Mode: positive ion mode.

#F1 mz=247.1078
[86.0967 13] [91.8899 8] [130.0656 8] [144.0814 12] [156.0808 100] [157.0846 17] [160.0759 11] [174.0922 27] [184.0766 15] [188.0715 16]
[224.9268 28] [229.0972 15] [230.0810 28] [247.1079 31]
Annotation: Ion C13H15N2O3+, likely [M+H]+ of C13H14N2O3; structure open. (p = 0.90). It comes off at 1.8 min.
Chance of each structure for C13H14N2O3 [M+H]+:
  O=C(O)C1Cc2c([nH]c3ccccc23)C(CO)N1 (43%)
  2-amino-5-(1H-indol-3-yl)-4-oxopentanoic acid, NC(CC(=O)Cc1c[nH]c2ccccc12)C(=O)O (4%)
  not listed (53%)
Peaks:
  130.0656 C9H8N+ (loss of C4H7NO3)
  144.0814 C10H10N+ (loss of C3H5NO3)
  156.0808 C11H10N+ (loss of C2H5NO3)
  160.0759 C10H10NO+ (loss of C3H5NO2)
  174.0922 C11H12NO+ (loss of C2H3NO2)
  184.0766 C12H10NO+ (loss of CH5NO2)
  188.0715 C11H10NO2+ (loss of C2H5NO)
  229.0972 C13H13N2O2+ (loss of H2O)
  230.0810 C13H12NO3+ (loss of NH3)
  247.1079 C13H15N2O3+ (precursor)

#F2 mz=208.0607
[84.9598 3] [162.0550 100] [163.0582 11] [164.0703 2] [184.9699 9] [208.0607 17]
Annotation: Ion C10H10NO4+, likely [M+H]+ of C10H9NO4; structure open. (p = 0.90). It comes off at 1.8 min.
Peaks:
  162.0550 C9H8NO2+ (loss of CH2O2)
  208.0607 C10H10NO4+ (precursor)

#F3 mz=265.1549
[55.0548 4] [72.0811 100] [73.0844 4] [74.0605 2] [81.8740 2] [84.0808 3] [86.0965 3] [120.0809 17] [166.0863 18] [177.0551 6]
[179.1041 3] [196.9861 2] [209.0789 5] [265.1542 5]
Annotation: Level 2: Valylphenylalanine | C14H20N2O3 | [M+H]+ | CC(C)C(N)C(=O)NC(Cc1ccccc1)C(=O)O. Class: Organic acids and derivatives > Carboxylic acids and derivatives. It comes off at 2.0 min.
Peaks:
  55.0548 C4H7+
  72.0811 C4H10N+ valine immonium
  84.0808 C5H10N+ (loss of C9H11NO3)
  86.0965 C5H12N+ (loss of C9H9NO3)
  120.0809 C8H10N+ phenylalanine immonium
  166.0863 C9H12NO2+ (loss of C5H9NO)
  265.1542 C14H21N2O3+ (precursor)

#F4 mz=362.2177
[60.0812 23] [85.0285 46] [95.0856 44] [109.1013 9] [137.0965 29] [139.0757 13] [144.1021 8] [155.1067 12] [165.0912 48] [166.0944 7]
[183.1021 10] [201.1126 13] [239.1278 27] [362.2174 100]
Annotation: Lipid CAR 10:1;O3 (C17H31NO7, [M+H]+); chains and positions are not fixed. (p = 0.97). It comes off at 2.2 min.
Peaks:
  60.0812 C3H10N+
  85.0285 C4H5O2+
  95.0856 C7H11+
  109.1013 C8H13+
  137.0965 C9H13O+
  139.0757 C8H11O2+
  144.1021 C7H14NO2+
  155.1067 C9H15O2+
  165.0912 C10H13O2+ (loss of C7H19NO5)
  183.1021 C10H15O3+ (loss of C7H17NO4)
  201.1126 C10H17O4+ (loss of C7H15NO3)
  362.2174 C17H32NO7+ (precursor)

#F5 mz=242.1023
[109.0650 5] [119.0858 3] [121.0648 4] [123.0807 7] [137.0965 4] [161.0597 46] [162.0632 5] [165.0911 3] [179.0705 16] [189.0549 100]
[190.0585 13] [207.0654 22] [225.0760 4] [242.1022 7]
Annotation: Ion formula C11H16NO5+; adduct and structure open. (p = 1.00). It comes off at 2.4 min.
Peaks:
  109.0650 C7H9O+ (loss of C4H7NO4)
  121.0648 C8H9O+ (loss of C3H7NO4)
  123.0807 C8H11O+ (loss of C3H5NO4)
  137.0965 C9H13O+ (loss of C2H3NO4)
  161.0597 C10H9O2+ (loss of CH7NO3)
  179.0705 C10H11O3+ (loss of CH5NO2)
  189.0549 C11H9O3+ (loss of 2 H2O + NH3)
  207.0654 C11H11O4+ (loss of H2O + NH3)
  242.1022 C11H16NO5+ (precursor)

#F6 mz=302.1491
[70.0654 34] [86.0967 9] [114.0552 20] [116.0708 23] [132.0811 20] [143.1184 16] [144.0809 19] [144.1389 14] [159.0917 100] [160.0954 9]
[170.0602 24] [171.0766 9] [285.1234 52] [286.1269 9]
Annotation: trp-pro, NC(Cc1c[nH]c2ccccc12)C(=O)N1CCCC1C(=O)O or a close isomer (C16H19N3O3, [M+H]+). Class: Carboxylic acids and derivatives. (p = 0.90). It comes off at 2.5 min.
Chance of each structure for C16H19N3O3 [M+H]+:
  trp-pro, NC(Cc1c[nH]c2ccccc12)C(=O)N1CCCC1C(=O)O (90%)
  not listed (10%)
Peaks:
  70.0654 C4H8N+
  86.0967 C5H12N+
  114.0552 C5H8NO2+ (loss of C11H12N2O)
  116.0708 C5H10NO2+ (loss of C11H10N2O)
  132.0811 C9H10N+ (loss of C7H10N2O3)
  143.1184 C7H15N2O+ (loss of C9H5NO2)
  144.0809 C10H10N+ (loss of C6H10N2O3)
  159.0917 C10H11N2+ (loss of C6H9NO3)
  170.0602 C11H8NO+ (loss of C5H12N2O2)
  171.0766 C7H11N2O3+ (loss of C9H9N)
  285.1234 C16H17N2O3+ (loss of NH3)

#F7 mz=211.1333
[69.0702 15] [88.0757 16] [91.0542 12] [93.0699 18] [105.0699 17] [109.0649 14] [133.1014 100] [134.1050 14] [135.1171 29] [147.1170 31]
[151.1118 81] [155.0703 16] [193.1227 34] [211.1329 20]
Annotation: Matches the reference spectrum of Jasmonic acid. Formula C12H18O3, ion [M+H]+, structure CCC=CCC1C(=O)CCC1CC(=O)O. (Lipids and lipid-like molecules / Fatty Acyls). It comes off at 2.6 min.
Peaks:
  69.0702 C5H9+ (loss of C7H10O3)
  91.0542 C7H7+ (loss of C5H12O3)
  93.0699 C7H9+ (loss of C5H10O3)
  105.0699 C8H9+ (loss of C4H10O3)
  109.0649 C7H9O+ (loss of C5H10O2)
  133.1014 C10H13+ (loss of C2H6O3)
  147.1170 C11H15+ (loss of CH2O2 + H2O)
  151.1118 C10H15O+ (loss of C2H4O2)
  155.0703 C8H11O3+ (loss of C4H8)
  193.1227 C12H17O2+ (loss of H2O)
  211.1329 C12H19O3+ (precursor)

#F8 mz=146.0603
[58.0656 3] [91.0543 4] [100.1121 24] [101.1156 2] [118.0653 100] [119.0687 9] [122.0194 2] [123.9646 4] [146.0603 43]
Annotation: Ion formula C9H8NO+; adduct and structure open. Class: Indoles and derivatives. (p = 1.00). It comes off at 2.9 min.
Peaks:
  91.0543 C7H7+ (loss of C2HNO)
  118.0653 C8H8N+ (loss of CO)
  146.0603 C9H8NO+ (precursor)

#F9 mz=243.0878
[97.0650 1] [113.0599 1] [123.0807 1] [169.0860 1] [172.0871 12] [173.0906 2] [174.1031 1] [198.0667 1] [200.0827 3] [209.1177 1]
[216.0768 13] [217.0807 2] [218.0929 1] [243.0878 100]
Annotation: Tentative: lumichrome (C12H10N4O2, [M+H]+), [nH]1c(=O)[nH]c(=O)c2nc3cc(C)c(C)cc3nc12, or a close isomer. (Pteridines and derivatives). It comes off at 3.0 min.
Peaks:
  172.0871 C10H10N3+ (loss of C2HNO2)
  198.0667 C11H8N3O+ (loss of CH3NO)
  200.0827 C11H10N3O+ (loss of HNCO)
  216.0768 C11H10N3O2+ (loss of HCN)
  243.0878 C12H11N4O2+ (precursor)

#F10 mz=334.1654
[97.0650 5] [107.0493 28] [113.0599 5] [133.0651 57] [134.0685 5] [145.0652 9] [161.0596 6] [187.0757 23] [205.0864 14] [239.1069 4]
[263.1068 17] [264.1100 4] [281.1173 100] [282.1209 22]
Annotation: Ion C18H24NO5+, likely [M+NH4]+ of C18H20O5; structure open. (p = 0.95). It comes off at 3.0 min.
Peaks:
  97.0650 C6H9O+
  107.0493 C7H7O+
  113.0599 C6H9O2+
  133.0651 C9H9O+
  145.0652 C10H9O+ (loss of C8H15NO4)
  161.0596 C10H9O2+ (loss of C8H15NO3)
  187.0757 C12H11O2+ (loss of C6H13NO3)
  205.0864 C12H13O3+ (loss of C6H11NO2)
  239.1069 C16H15O2+ (loss of C2H9NO3)
  263.1068 C18H15O2+ (loss of H9NO3)
  281.1173 C18H17O3+ (loss of 2 H2O + NH3)

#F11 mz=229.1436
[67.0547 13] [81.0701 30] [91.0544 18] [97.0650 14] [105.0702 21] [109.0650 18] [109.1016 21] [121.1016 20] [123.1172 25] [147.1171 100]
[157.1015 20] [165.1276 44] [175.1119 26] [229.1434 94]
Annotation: Level 3: C12H20O4 | [M+H]+ | FA 12:2;O2 or isomer. Belongs to fatty acid. It comes off at 3.1 min.
Peaks:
  67.0547 C5H7+ (loss of C7H14O4)
  81.0701 C6H9+ (loss of C6H12O4)
  91.0544 C7H7+ (loss of C5H14O4)
  97.0650 C6H9O+ (loss of C6H12O3)
  105.0702 C8H9+ (loss of C4H12O4)
  109.0650 C7H9O+ (loss of C5H12O3)
  109.1016 C8H13+ (loss of C4H8O4)
  121.1016 C9H13+ (loss of C3H8O4)
  123.1172 C9H15+ (loss of C3H6O4)
  147.1171 C11H15+ (loss of CH6O4)
  157.1015 C12H13+ (loss of H8O4)
  165.1276 C11H17O+ (loss of CH2O2 + H2O)
  175.1119 C12H15O+ (loss of 3 H2O)
  229.1434 C12H21O4+ (precursor)

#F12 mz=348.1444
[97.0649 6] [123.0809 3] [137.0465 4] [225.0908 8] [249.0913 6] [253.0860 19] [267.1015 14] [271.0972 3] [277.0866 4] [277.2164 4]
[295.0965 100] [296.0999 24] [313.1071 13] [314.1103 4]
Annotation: Ion C18H22NO6+, likely [M+NH4]+ of C18H18O6; structure open. (p = 0.96). It comes off at 3.1 min.
Chance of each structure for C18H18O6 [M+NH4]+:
  O=C(O)CCc1ccc(O)c(-c2cc(CCC(=O)O)ccc2O)c1 (20%)
  2,2-bis(3-hydroxyphenyl)hexanedioic acid, O=C(O)CCCC(C(=O)O)(c1cccc(O)c1)c1cccc(O)c1 (5%)
  not listed (75%)
Peaks:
  97.0649 C6H9O+
  225.0908 C15H13O2+ (loss of C3H9NO4)
  249.0913 C17H13O2+ (loss of CH9NO4)
  253.0860 C16H13O3+ (loss of C2H9NO3)
  267.1015 C17H15O3+ (loss of CH7NO3)
  295.0965 C18H15O4+ (loss of 2 H2O + NH3)
  313.1071 C18H17O5+ (loss of H2O + NH3)

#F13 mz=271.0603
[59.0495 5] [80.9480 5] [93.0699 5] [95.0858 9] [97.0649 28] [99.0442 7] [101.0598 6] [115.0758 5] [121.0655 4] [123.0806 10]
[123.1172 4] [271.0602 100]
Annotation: Level 4: C15H11O5+. It comes off at 3.1 min.

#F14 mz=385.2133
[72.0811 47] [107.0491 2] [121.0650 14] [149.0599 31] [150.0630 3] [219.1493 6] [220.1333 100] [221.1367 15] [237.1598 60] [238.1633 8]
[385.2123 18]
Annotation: Ion formula C22H29N2O4+; adduct and structure open. (p = 0.98). It comes off at 3.2 min.
Peaks:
  72.0811 C4H10N+
  121.0650 C8H9O+
  149.0599 C9H9O2+
  219.1493 C13H19N2O+ (loss of C9H10O3)
  220.1333 C13H18NO2+ (loss of C9H11NO2)
  237.1598 C13H21N2O2+ (loss of C9H8O2)
  385.2123 C22H29N2O4+ (precursor)

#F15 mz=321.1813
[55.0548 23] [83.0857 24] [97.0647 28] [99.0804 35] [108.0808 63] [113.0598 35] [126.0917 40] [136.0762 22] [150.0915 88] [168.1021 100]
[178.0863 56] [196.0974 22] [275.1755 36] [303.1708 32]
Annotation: Ion C17H25N2O4+, likely [M+H]+ of C17H24N2O4; structure open. (p = 0.87). It comes off at 3.3 min.
Peaks:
  55.0548 C4H7+
  83.0857 C6H11+
  97.0647 C6H9O+
  99.0804 C6H11O+
  108.0808 C7H10N+
  113.0598 C6H9O2+
  126.0917 C7H12NO+ (loss of C10H13NO3)
  136.0762 C8H10NO+ (loss of C9H15NO3)
  150.0915 C9H12NO+ (loss of C8H13NO3)
  168.1021 C9H14NO2+ (loss of C8H11NO2)
  178.0863 C10H12NO2+ (loss of C7H13NO2)
  196.0974 C10H14NO3+ (loss of C7H11NO)
  275.1755 C16H23N2O2+ (loss of CH2O2)
  303.1708 C17H23N2O3+ (loss of H2O)

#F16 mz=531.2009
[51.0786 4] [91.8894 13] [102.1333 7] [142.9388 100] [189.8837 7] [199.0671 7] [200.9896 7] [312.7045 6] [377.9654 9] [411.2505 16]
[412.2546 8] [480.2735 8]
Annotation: No confident match or formula. It comes off at 3.7 min.

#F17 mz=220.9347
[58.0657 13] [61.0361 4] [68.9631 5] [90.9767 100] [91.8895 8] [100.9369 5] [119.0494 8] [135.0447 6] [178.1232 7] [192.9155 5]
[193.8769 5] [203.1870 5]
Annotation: Unassigned. It comes off at 4.1 min.

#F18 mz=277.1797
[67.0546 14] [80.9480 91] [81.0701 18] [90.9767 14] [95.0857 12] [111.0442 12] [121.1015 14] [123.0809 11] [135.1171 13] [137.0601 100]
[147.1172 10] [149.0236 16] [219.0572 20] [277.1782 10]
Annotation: Ion formula C17H25O3+; adduct and structure open. (p = 1.00). It comes off at 4.4 min.
Chance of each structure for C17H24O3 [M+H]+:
  shogaol, CCCCCC=CC(=O)CCc1ccc(O)c(OC)c1 (22%)
  not listed (78%)
Peaks:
  67.0546 C5H7+
  81.0701 C6H9+ (loss of C11H16O3)
  95.0857 C7H11+ (loss of C10H14O3)
  111.0442 C6H7O2+ (loss of C11H18O)
  121.1015 C9H13+ (loss of C8H12O3)
  123.0809 C8H11O+ (loss of C9H14O2)
  135.1171 C10H15+ (loss of C7H10O3)
  137.0601 C8H9O2+ (loss of C9H16O)
  147.1172 C11H15+ (loss of C6H10O3)
  149.0236 C8H5O3+ (loss of C9H20)
  277.1782 C17H25O3+ (precursor)

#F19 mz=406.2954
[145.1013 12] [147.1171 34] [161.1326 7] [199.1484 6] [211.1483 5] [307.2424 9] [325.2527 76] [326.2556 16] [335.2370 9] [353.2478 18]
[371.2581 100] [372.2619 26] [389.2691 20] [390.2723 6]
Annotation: Ion C24H40NO4+, likely [M+NH4]+ of C24H36O4; structure open. Class: Steroids and steroid derivatives. (p = 0.98). It comes off at 4.7 min.
Chance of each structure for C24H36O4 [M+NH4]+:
  3,12-Diketocholanic acid, CC(CCC(=O)O)C1CCC2C3CCC4CC(=O)CCC4(C)C3CC(=O)C12C (45%)
  3,7-Diketocholanic acid, CC(CCC(=O)O)C1CCC2C3C(=O)CC4CC(=O)CCC4(C)C3CCC12C (7%)
  not listed (48%)
Peaks:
  145.1013 C11H13+
  147.1171 C11H15+
  161.1326 C12H17+
  199.1484 C15H19+
  211.1483 C16H19+ (loss of C8H21NO4)
  307.2424 C23H31+ (loss of CH9NO4)
  325.2527 C23H33O+ (loss of CH7NO3)
  335.2370 C24H31O+ (loss of H9NO3)
  353.2478 C24H33O2+ (loss of 2 H2O + NH3)
  371.2581 C24H35O3+ (loss of H2O + NH3)
  389.2691 C24H37O4+ (loss of NH3)

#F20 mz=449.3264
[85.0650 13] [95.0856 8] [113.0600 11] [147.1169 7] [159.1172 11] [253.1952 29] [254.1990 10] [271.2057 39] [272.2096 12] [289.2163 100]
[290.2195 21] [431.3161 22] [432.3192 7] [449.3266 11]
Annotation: Ion formula C27H45O5+; adduct and structure open. Class: Steroids and steroid derivatives. (p = 1.00). It comes off at 4.9 min.
Peaks:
  85.0650 C5H9O+
  95.0856 C7H11+
  113.0600 C6H9O2+
  147.1169 C11H15+
  159.1172 C12H15+
  271.2057 C19H27O+ (loss of C8H18O4)
  289.2163 C19H29O2+ (loss of C8H16O3)
  431.3161 C27H43O4+ (loss of H2O)
  449.3266 C27H45O5+ (precursor)

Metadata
Source: Mus musculus
MS platform: Q Exactive
Material: feces
Study: Mono-Colonized GF Reporter Mice
Keywords: Germ-free, Mouse
MassIVE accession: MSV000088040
